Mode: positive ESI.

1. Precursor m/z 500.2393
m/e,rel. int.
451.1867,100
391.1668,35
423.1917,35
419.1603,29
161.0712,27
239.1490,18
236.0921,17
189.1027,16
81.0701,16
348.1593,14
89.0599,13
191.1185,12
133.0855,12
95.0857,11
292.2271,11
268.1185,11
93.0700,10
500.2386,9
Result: Likely formula C26H30N2O7 ([M+NH4]+, ion C26H34N3O7+). RT = 9.5 min.
Fragment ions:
  81.0701 = C6H9+
  93.0700 = C7H9+
  95.0857 = C7H11+
  161.0712 = C9H9N2O+
  189.1027 = C11H13N2O+
  191.1185 = C11H15N2O+
  236.0921 = C12H14NO4+
  239.1490 = C10H23O6+
  268.1185 = C13H18NO5+
  292.2271 = C18H30NO2+
  348.1593 = C22H22NO3+
  391.1668 = C23H23N2O4+
  419.1603 = C24H23N2O5+
  423.1917 = C24H27N2O5+
  451.1867 = C25H27N2O6+
  500.2386 = precursor

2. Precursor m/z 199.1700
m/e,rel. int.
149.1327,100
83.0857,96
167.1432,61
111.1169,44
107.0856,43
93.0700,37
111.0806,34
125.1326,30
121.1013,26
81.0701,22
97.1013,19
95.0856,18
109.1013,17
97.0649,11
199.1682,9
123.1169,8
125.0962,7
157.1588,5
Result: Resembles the [M+H]+ spectrum of FA 14:1 methyl ester (m/z 241.2162); the precursor differs by -C3H6. Formula C12H22O2, [M+H]+. Suggests C3H6 fewer (shorter chain). The formula is firmer than the structure. RT = 9.5 min.
Fragment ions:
  81.0701 = C6H9+
  83.0857 = C6H11+
  93.0700 = C7H9+
  95.0856 = C7H11+
  97.0649 = C6H9O+
  97.1013 = C7H13+
  107.0856 = C8H11+
  109.1013 = C8H13+
  111.0806 = C7H11O+
  111.1169 = C8H15+
  121.1013 = C9H13+
  123.1169 = C9H15+
  125.0962 = C8H13O+
  125.1326 = C9H17+
  149.1327 = C11H17+
  167.1432 = C11H19O+
  199.1682 = precursor

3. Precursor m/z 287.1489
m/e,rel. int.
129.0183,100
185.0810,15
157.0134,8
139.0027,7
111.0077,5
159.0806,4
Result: Likely formula C14H22O6 ([M+H]+, ion C14H23O6+). RT = 9.6 min.
Fragment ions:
  111.0077 = C5H3O3+
  129.0183 = C5H5O4+
  157.0134 = C6H5O5+
  185.0810 = C9H13O4+

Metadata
Source given for the study: environmental samples
MS platform: Q Exactive
Study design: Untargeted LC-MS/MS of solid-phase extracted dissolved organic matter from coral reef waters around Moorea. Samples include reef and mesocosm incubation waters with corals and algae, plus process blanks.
Sample metadata: extract: solid-phase extraction (PPL); setting: coral reef, Moorea; material: reef seawater dissolved organic matter (PPL extract)
Study: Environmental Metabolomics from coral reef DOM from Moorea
